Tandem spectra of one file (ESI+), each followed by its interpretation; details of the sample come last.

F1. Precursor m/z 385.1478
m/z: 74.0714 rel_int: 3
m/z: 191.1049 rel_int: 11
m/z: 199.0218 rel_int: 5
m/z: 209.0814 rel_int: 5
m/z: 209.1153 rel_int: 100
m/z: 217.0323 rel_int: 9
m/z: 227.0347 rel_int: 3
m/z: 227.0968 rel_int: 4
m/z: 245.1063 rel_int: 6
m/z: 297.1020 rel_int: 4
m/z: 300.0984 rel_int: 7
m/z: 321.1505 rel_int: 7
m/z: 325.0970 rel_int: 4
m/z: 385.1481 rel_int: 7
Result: C16H26NaO9+; most likely C16H26O9 as [M+Na]+. No structure assigned. (p = 0.92). Energy setting: 30.
Assigned peaks: m/z 191.1049 C10H16NaO2+; m/z 199.0218 C6H8NaO6+; m/z 209.0814 C11H13O4+; m/z 209.1153 C10H18NaO3+; m/z 217.0323 C6H10NaO7+; m/z 385.1481 C16H26NaO9+ (precursor)

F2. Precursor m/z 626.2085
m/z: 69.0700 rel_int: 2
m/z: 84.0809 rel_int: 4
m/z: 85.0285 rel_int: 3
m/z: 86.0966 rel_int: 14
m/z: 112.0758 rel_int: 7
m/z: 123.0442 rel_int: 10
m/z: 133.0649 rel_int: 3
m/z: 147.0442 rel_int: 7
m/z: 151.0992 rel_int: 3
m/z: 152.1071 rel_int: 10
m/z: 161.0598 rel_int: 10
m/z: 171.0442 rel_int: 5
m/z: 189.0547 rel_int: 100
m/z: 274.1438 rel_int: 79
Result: The ion is C28H36NO15+. (p = 0.99). Energy setting: 50.
Assigned peaks: m/z 86.0966 C5H12N+; m/z 112.0758 C6H10NO+; m/z 123.0442 C7H7O2+; m/z 147.0442 C9H7O2+; m/z 152.1071 C9H14NO+; m/z 161.0598 C10H9O2+; m/z 171.0442 C11H7O2+; m/z 189.0547 C11H9O3+; m/z 274.1438 C16H20NO3+

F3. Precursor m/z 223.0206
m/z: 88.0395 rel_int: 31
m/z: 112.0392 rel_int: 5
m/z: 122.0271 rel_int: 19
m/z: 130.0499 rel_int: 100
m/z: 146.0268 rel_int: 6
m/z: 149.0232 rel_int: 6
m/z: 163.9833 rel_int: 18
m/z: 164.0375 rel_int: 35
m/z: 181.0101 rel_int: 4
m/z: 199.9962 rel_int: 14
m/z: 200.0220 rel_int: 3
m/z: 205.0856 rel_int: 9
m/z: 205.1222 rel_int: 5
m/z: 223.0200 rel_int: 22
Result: The ion is C6H11N2O3S2+. May be an in-source fragment. (p = 1.00). Energy setting: 10.
Assigned peaks: m/z 88.0395 C3H6NO2+; m/z 112.0392 C5H6NO2+; m/z 122.0271 C3H8NO2S+; m/z 130.0499 C5H8NO3+ (CH3NS2 lost); m/z 146.0268 C5H8NO2S+ (CH3NOS lost); m/z 163.9833 C4H6NO2S2+ (C2H5NO lost); m/z 164.0375 C5H10NO3S+ (CHNS lost); m/z 181.0101 C4H9N2O2S2+ (C2H2O lost); m/z 223.0200 C6H11N2O3S2+ (precursor)

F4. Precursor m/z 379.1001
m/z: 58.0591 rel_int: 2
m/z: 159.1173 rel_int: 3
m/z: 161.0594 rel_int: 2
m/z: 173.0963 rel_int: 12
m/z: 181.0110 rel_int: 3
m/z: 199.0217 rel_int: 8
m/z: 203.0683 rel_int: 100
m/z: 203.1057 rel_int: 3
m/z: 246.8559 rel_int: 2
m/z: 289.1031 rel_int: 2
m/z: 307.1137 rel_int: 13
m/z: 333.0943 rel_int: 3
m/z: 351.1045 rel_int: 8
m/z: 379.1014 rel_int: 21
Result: C16H20NaO9+; most likely C16H20O9 as [M+Na]+. No structure assigned. (p = 0.96). Energy setting: 20.
Assigned peaks: m/z 173.0963 C12H13O+; m/z 199.0217 C6H8NaO6+; m/z 203.0683 C10H12NaO3+; m/z 379.1014 C16H20NaO9+ (precursor)

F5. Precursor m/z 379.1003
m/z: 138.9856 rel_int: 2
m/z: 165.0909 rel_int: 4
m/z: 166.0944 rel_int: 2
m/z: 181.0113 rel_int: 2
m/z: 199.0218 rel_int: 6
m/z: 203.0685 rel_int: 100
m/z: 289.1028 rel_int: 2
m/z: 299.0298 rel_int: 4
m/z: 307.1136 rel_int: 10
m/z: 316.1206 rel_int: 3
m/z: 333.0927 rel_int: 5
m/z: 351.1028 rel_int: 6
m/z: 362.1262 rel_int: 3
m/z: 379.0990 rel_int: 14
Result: C16H20NaO9+; most likely C16H20O9 as [M+Na]+. No structure assigned. (p = 0.97). Energy setting: 20.
Assigned peaks: m/z 199.0218 C6H8NaO6+; m/z 203.0685 C10H12NaO3+; m/z 379.0990 C16H20NaO9+ (precursor)

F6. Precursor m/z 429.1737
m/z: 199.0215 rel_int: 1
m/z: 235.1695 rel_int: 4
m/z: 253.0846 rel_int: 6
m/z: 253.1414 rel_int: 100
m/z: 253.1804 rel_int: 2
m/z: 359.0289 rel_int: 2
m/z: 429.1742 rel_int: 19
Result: C18H30NaO10+; most likely C18H30O10 as [M+Na]+. No structure assigned. (p = 0.96). Energy setting: 20.
Assigned peaks: m/z 253.1414 C12H22NaO4+; m/z 429.1742 C18H30NaO10+ (precursor)

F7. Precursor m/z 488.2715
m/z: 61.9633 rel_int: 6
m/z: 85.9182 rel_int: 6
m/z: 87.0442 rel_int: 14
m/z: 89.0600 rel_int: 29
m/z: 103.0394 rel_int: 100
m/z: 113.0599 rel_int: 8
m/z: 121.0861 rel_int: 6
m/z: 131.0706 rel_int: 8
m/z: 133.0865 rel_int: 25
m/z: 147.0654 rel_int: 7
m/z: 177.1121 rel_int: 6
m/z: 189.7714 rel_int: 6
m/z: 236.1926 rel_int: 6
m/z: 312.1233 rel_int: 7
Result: C20H42NO12+; most likely C20H38O12 as [M+NH4]+. No structure assigned. Class: Carboxylic acids and derivatives. (p = 0.92). Energy setting: 30.
Assigned peaks: m/z 87.0442 C4H7O2+; m/z 89.0600 C4H9O2+; m/z 103.0394 C4H7O3+; m/z 113.0599 C6H9O2+; m/z 121.0861 C5H13O3+; m/z 131.0706 C6H11O3+; m/z 133.0865 C6H13O3+; m/z 147.0654 C6H11O4+; m/z 177.1121 C8H17O4+
Possible structures for C20H38O12 [M+NH4]+ (probability): COC(=O)CCOCCOCCOCCOCCOCCOCCOCCOCC(=O)O: 24%; CC(=O)OCCOCCOCCOCCOCCOCCOCCOCCOCC(=O)O: 17%; O=CCOCCOCCOCCOCCOCCOCCOCCOCCOCC(=O)O (in silico): 3%; none of these: 56%

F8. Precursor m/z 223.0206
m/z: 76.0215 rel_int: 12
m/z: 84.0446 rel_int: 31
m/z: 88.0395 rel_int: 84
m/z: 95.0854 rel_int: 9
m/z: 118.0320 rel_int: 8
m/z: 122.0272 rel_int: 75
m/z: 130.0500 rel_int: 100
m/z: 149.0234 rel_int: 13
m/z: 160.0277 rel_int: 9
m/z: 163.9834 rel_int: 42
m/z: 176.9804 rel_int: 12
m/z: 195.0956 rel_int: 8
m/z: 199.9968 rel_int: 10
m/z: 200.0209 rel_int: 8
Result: The ion is C6H11N2O3S2+. Class: Carboxylic acids and derivatives. May be an in-source fragment. (p = 1.00). Energy setting: 25.
Assigned peaks: m/z 76.0215 C2H6NS+; m/z 84.0446 C4H6NO+; m/z 88.0395 C3H6NO2+; m/z 118.0320 C4H8NOS+; m/z 122.0272 C3H8NO2S+; m/z 130.0500 C5H8NO3+ (CH3NS2 lost); m/z 163.9834 C4H6NO2S2+ (C2H5NO lost)

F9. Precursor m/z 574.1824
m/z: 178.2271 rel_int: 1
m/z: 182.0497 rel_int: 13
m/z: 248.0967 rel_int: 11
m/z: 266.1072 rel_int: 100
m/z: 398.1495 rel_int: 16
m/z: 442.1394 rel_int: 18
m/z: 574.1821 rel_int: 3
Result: C22H32N5O11S+; most likely C22H31N5O11S as [M+H]+. No structure assigned. Class: Purine nucleosides. (p = 0.91). Energy setting: 30.
Assigned peaks: m/z 182.0497 C6H8N5S+; m/z 248.0967 C11H14N5S+; m/z 266.1072 C11H16N5OS+; m/z 398.1495 C16H24N5O5S+; m/z 442.1394 C17H24N5O7S+; m/z 574.1821 C22H32N5O11S+ (precursor)

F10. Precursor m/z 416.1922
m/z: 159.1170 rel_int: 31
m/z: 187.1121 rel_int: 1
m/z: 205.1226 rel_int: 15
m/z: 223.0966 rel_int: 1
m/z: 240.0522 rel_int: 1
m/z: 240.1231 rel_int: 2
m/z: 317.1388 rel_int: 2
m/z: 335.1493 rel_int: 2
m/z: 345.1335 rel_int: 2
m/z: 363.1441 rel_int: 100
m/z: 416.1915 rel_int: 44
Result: C19H30NO9+; most likely C19H26O9 as [M+NH4]+. No structure assigned. (p = 0.96). Energy setting: 10.
Assigned peaks: m/z 159.1170 C12H15+; m/z 205.1226 C13H17O2+; m/z 363.1441 C19H23O7+ (2 H2O + NH3 lost); m/z 416.1915 C19H30NO9+ (precursor)

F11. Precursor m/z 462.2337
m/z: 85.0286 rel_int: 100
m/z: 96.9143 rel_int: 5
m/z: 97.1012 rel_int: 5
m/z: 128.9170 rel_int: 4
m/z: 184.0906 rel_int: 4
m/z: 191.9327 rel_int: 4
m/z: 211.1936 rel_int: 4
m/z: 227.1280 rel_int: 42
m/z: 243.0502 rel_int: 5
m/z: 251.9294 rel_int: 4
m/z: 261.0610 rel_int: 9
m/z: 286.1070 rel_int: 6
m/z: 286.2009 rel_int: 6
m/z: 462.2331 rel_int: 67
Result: The ion is C21H36NO10+. Class: Fatty Acyls. (p = 1.00). Energy setting: 30.
Assigned peaks: m/z 85.0286 C4H5O2+; m/z 97.1012 C7H13+; m/z 227.1280 C12H19O4+; m/z 243.0502 C10H11O7+; m/z 261.0610 C10H13O8+; m/z 286.2009 C15H28NO4+; m/z 462.2331 C21H36NO10+ (precursor)

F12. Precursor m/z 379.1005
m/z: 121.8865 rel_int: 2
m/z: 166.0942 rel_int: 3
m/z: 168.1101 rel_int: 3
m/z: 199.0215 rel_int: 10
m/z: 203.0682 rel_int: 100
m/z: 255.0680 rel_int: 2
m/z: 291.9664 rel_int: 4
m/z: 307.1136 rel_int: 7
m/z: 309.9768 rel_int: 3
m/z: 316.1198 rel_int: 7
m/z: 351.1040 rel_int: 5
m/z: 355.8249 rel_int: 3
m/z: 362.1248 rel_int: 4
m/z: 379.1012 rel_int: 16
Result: C16H20NaO9+; most likely C16H20O9 as [M+Na]+. No structure assigned. (p = 0.94). Energy setting: 20.
Assigned peaks: m/z 199.0215 C6H8NaO6+; m/z 203.0682 C10H12NaO3+; m/z 379.1012 C16H20NaO9+ (precursor)

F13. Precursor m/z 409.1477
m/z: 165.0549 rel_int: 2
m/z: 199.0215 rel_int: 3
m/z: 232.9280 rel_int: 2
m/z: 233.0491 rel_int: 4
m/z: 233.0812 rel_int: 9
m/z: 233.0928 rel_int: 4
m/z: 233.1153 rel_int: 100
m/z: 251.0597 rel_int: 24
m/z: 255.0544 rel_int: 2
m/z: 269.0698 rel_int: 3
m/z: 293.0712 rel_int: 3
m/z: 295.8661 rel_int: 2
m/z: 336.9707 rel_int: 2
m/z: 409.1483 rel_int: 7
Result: The ion is C18H26NaO9+. This ion alone may not settle the call. (p = 0.95). Energy setting: 25.
Assigned peaks: m/z 233.0812 C13H13O4+; m/z 233.1153 C12H18NaO3+; m/z 409.1483 C18H26NaO9+ (precursor)

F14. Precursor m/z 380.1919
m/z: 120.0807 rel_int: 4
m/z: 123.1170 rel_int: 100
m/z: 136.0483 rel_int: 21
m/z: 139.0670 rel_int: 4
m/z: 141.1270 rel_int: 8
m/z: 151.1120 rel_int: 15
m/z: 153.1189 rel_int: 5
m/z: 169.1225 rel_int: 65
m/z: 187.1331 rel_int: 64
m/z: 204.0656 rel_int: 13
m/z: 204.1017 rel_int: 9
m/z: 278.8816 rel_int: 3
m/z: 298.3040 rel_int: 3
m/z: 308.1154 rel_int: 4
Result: C16H30NO9+; most likely C16H26O9 as [M+NH4]+. No structure assigned. (p = 0.95). Energy setting: 25.
Assigned peaks: m/z 123.1170 C9H15+; m/z 141.1270 C9H17O+; m/z 151.1120 C10H15O+; m/z 169.1225 C10H17O2+; m/z 187.1331 C10H19O3+; m/z 204.0656 C11H10NO3+; m/z 204.1017 C12H14NO2+

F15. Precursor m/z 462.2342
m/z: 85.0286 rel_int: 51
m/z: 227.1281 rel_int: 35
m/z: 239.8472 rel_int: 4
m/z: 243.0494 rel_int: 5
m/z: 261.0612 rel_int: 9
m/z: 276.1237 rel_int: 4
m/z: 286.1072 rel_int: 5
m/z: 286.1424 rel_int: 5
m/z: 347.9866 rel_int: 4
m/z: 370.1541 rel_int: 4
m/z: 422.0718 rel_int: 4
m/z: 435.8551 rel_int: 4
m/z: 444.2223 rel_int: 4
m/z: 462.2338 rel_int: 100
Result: The ion is C21H36NO10+. Class: Fatty Acyls. (p = 1.00). Energy setting: 25.
Assigned peaks: m/z 85.0286 C4H5O2+; m/z 227.1281 C12H19O4+; m/z 243.0494 C10H11O7+; m/z 261.0612 C10H13O8+; m/z 444.2223 C21H34NO9+ (H2O lost); m/z 462.2338 C21H36NO10+ (precursor)

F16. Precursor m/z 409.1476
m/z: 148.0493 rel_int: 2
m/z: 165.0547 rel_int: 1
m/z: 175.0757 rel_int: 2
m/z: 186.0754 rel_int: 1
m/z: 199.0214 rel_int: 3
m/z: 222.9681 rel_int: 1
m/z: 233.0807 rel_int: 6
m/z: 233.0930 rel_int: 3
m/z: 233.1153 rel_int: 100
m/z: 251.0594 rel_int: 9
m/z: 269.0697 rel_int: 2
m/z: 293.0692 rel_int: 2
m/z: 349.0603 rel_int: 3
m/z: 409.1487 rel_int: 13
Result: C18H26NaO9+; most likely C18H26O9 as [M+Na]+. No structure assigned. (p = 0.94). Energy setting: 20.
Assigned peaks: m/z 233.0807 C13H13O4+; m/z 233.1153 C12H18NaO3+; m/z 409.1487 C18H26NaO9+ (precursor)

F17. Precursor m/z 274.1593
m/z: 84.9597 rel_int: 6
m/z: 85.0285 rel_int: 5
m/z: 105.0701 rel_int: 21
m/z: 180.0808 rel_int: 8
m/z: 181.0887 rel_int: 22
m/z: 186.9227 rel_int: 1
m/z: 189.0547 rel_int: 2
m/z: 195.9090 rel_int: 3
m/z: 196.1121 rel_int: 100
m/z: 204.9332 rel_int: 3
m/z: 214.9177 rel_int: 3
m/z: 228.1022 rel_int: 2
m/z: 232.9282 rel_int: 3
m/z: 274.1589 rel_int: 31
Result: C20H20N+; most likely C20H19N as [M+H]+. No structure assigned. (p = 0.97). Energy setting: 30.
Assigned peaks: m/z 105.0701 C8H9+; m/z 180.0808 C13H10N+ (C7H10 lost); m/z 181.0887 C13H11N+•; m/z 196.1121 C14H14N+ (C6H6 lost); m/z 274.1589 C20H20N+ (precursor)
Possible structures for C20H19N [M+H]+ (probability): N-phenyl-2-(1-phenylethyl)aniline, CC(c1ccccc1)c1ccccc1Nc1ccccc1: 43%; CC(c1ccccc1)c1cccc(-c2ccccc2)c1N (in silico): 8%; none of these: 49%

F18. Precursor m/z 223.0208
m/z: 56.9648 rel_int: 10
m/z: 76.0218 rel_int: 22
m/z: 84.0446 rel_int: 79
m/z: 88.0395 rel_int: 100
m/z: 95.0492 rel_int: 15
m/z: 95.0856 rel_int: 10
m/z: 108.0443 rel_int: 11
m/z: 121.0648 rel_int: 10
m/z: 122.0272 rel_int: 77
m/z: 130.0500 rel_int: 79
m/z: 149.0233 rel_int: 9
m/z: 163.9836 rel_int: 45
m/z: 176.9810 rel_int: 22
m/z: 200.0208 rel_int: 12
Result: The ion is C6H11N2O3S2+. Class: Carboxylic acids and derivatives. May be an in-source fragment. (p = 1.00). Energy setting: 30.
Assigned peaks: m/z 76.0218 C2H6NS+; m/z 84.0446 C4H6NO+; m/z 88.0395 C3H6NO2+; m/z 95.0492 C6H7O+; m/z 108.0443 C6H6NO+; m/z 122.0272 C3H8NO2S+; m/z 130.0500 C5H8NO3+ (CH3NS2 lost); m/z 163.9836 C4H6NO2S2+ (C2H5NO lost)

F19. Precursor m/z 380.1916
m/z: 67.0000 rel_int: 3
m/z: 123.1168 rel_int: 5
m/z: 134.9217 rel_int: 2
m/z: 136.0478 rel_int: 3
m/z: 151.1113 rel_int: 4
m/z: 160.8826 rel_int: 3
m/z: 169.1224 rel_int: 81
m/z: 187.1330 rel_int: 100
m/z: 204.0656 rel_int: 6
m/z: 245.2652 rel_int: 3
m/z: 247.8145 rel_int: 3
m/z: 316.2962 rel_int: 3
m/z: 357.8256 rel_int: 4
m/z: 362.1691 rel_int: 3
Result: C16H30NO9+; most likely C16H26O9 as [M+NH4]+. No structure assigned. (p = 0.95). Energy setting: 10.
Assigned peaks: m/z 123.1168 C9H15+; m/z 151.1113 C10H15O+; m/z 169.1224 C10H17O2+; m/z 187.1330 C10H19O3+; m/z 204.0656 C11H10NO3+

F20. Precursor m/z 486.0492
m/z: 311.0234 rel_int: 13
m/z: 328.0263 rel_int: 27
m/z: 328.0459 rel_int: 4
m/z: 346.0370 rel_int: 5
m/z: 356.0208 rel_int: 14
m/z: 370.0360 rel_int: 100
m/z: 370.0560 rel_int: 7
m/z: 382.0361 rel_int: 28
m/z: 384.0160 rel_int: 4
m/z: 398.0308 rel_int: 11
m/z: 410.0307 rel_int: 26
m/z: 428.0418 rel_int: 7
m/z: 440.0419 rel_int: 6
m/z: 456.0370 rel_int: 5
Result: C18H10ClFN9O5+ fits the precursor and fragments; [M+H]+ of C18H9ClFN9O5. Structure not assigned. Energy setting: 20.
Assigned peaks: m/z 328.0459 C12H7ClN9O+; m/z 370.0560 C14H9ClN9O2+; m/z 428.0418 C16H8ClFN9O3+ (C2H2O2 lost); m/z 440.0419 C17H8ClFN9O3+ (CH2O2 lost); m/z 456.0370 C17H8ClFN9O4+ (CH2O lost)

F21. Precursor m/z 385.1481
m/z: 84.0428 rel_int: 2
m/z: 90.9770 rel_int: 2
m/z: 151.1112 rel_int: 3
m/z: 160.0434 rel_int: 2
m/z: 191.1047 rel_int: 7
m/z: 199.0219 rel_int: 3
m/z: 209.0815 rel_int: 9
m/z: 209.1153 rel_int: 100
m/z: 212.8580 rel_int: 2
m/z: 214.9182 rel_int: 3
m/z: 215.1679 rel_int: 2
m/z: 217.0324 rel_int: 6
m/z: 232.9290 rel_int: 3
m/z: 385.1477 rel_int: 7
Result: C16H26NaO9+; most likely C16H26O9 as [M+Na]+. No structure assigned. (p = 0.95). Energy setting: 25.
Assigned peaks: m/z 191.1047 C10H16NaO2+; m/z 209.0815 C11H13O4+; m/z 209.1153 C10H18NaO3+; m/z 217.0324 C6H10NaO7+; m/z 385.1477 C16H26NaO9+ (precursor)

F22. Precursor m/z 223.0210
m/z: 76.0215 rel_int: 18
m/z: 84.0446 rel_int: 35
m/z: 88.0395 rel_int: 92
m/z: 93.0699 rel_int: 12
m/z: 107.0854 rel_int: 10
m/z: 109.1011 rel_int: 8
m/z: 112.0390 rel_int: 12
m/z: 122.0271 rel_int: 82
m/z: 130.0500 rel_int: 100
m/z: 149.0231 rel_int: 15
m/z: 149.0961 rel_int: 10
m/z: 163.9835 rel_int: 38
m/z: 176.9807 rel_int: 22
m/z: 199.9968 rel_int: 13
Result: The ion is C6H11N2O3S2+. Class: Carboxylic acids and derivatives. May be an in-source fragment. (p = 1.00). Energy setting: 25.
Assigned peaks: m/z 76.0215 C2H6NS+; m/z 84.0446 C4H6NO+; m/z 88.0395 C3H6NO2+; m/z 112.0390 C5H6NO2+; m/z 122.0271 C3H8NO2S+; m/z 130.0500 C5H8NO3+ (CH3NS2 lost); m/z 163.9835 C4H6NO2S2+ (C2H5NO lost)

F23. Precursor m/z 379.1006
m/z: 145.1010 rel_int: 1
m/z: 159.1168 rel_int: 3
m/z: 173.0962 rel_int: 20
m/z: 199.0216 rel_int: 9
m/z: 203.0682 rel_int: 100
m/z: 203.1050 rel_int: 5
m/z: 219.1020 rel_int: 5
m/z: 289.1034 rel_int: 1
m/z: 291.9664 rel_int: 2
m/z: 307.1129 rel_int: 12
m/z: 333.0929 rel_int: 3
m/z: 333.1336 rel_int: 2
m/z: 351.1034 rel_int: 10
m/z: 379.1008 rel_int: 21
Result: C16H20NaO9+; most likely C16H20O9 as [M+Na]+. No structure assigned. (p = 0.98). Energy setting: 20.
Assigned peaks: m/z 173.0962 C12H13O+; m/z 199.0216 C6H8NaO6+; m/z 203.0682 C10H12NaO3+; m/z 203.1050 C11H16NaO2+; m/z 219.1020 C13H15O3+; m/z 379.1008 C16H20NaO9+ (precursor)

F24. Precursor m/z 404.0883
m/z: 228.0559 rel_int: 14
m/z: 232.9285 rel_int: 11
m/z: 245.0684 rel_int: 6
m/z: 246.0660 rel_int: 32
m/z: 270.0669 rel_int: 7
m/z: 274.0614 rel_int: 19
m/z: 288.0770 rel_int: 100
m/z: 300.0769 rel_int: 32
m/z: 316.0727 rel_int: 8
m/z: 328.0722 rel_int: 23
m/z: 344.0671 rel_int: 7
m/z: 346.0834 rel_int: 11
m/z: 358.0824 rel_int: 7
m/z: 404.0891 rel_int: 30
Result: Ion C21H14N3O6+; neutral C21H13N3O6, RDBE 17; structure open. Energy setting: 30.
Assigned peaks: m/z 246.0660 C15H8N3O+; m/z 288.0770 C17H10N3O2+; m/z 300.0769 C18H10N3O2+; m/z 316.0727 C18H10N3O3+ (C3H4O3 lost); m/z 328.0722 C19H10N3O3+ (C2H4O3 lost); m/z 344.0671 C19H10N3O4+ (C2H4O2 lost); m/z 346.0834 C19H12N3O4+ (C2H2O2 lost); m/z 358.0824 C20H12N3O4+ (CH2O2 lost); m/z 404.0891 C21H14N3O6+ (precursor)

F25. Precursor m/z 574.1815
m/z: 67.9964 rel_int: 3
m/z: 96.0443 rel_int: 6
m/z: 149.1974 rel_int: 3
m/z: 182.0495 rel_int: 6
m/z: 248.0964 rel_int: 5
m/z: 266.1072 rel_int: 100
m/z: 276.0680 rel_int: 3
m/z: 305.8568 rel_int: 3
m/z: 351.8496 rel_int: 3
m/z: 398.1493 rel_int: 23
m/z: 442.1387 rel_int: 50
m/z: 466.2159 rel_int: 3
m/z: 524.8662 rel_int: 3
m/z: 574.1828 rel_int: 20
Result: C22H32N5O11S+; most likely C22H31N5O11S as [M+H]+. No structure assigned. Class: Purine nucleosides. (p = 0.91). Energy setting: 25.
Assigned peaks: m/z 96.0443 C5H6NO+; m/z 182.0495 C6H8N5S+; m/z 266.1072 C11H16N5OS+; m/z 398.1493 C16H24N5O5S+; m/z 574.1828 C22H32N5O11S+ (precursor)

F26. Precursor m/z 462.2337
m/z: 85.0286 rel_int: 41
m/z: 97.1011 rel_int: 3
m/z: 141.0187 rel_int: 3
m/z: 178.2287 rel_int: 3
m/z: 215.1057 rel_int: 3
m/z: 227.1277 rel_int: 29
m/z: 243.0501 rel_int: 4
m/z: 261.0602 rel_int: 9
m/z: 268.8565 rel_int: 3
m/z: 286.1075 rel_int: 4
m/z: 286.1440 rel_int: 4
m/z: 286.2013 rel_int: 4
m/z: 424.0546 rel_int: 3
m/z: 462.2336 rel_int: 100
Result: The ion is C21H36NO10+. Class: Fatty Acyls. (p = 1.00). Energy setting: 25.
Assigned peaks: m/z 85.0286 C4H5O2+; m/z 97.1011 C7H13+; m/z 141.0187 C6H5O4+; m/z 227.1277 C12H19O4+; m/z 243.0501 C10H11O7+; m/z 261.0602 C10H13O8+; m/z 286.2013 C15H28NO4+; m/z 462.2336 C21H36NO10+ (precursor)

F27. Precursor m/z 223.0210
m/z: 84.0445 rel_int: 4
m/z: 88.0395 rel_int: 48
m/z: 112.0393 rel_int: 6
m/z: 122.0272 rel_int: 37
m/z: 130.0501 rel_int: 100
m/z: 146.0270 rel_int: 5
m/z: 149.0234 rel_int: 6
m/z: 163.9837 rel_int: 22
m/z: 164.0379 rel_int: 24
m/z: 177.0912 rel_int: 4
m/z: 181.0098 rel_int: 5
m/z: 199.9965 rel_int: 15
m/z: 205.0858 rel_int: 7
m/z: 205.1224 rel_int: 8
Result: The ion is C6H11N2O3S2+. May be an in-source fragment. (p = 1.00). Energy setting: 15.
Assigned peaks: m/z 84.0445 C4H6NO+; m/z 88.0395 C3H6NO2+; m/z 112.0393 C5H6NO2+; m/z 122.0272 C3H8NO2S+; m/z 130.0501 C5H8NO3+ (CH3NS2 lost); m/z 146.0270 C5H8NO2S+ (CH3NOS lost); m/z 163.9837 C4H6NO2S2+ (C2H5NO lost); m/z 164.0379 C5H10NO3S+ (CHNS lost); m/z 181.0098 C4H9N2O2S2+ (C2H2O lost)

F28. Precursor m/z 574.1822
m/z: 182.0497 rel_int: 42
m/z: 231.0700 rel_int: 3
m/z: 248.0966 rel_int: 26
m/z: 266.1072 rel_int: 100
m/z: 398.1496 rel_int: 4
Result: C22H32N5O11S+; most likely C22H31N5O11S as [M+H]+. No structure assigned. Class: Purine nucleosides. (p = 0.97). Energy setting: 40.
Assigned peaks: m/z 182.0497 C6H8N5S+; m/z 248.0966 C11H14N5S+; m/z 266.1072 C11H16N5OS+; m/z 398.1496 C16H24N5O5S+

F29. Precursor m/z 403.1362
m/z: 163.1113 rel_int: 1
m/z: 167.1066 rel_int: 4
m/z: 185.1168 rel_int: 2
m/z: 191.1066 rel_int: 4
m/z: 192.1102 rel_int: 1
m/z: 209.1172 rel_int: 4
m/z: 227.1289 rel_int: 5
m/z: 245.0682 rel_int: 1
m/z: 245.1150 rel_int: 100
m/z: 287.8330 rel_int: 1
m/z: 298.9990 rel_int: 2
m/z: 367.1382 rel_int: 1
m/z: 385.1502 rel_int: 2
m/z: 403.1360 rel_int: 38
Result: The ion is C19H24NaO8+. This ion alone may not settle the call. (p = 0.97). Energy setting: 15.
Assigned peaks: m/z 227.1289 C12H19O4+; m/z 245.1150 C13H18NaO3+; m/z 403.1360 C19H24NaO8+ (precursor)

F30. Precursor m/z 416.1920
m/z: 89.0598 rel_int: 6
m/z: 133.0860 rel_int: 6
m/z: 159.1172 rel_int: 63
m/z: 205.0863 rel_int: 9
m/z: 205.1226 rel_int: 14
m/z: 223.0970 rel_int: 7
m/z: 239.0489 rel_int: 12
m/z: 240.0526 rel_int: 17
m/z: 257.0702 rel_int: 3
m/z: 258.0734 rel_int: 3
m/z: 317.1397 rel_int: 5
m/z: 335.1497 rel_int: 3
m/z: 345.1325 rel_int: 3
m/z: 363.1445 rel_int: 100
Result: C19H30NO9+; most likely C19H26O9 as [M+NH4]+. No structure assigned. (p = 0.93). Energy setting: 15.
Assigned peaks: m/z 89.0598 C4H9O2+; m/z 133.0860 C6H13O3+; m/z 159.1172 C12H15+; m/z 205.0863 C12H13O3+; m/z 205.1226 C13H17O2+; m/z 223.0970 C12H15O4+; m/z 317.1397 C18H21O5+ (CH9NO4 lost); m/z 363.1445 C19H23O7+ (2 H2O + NH3 lost)

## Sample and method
Species named by the depositors: Homo sapiens
Project: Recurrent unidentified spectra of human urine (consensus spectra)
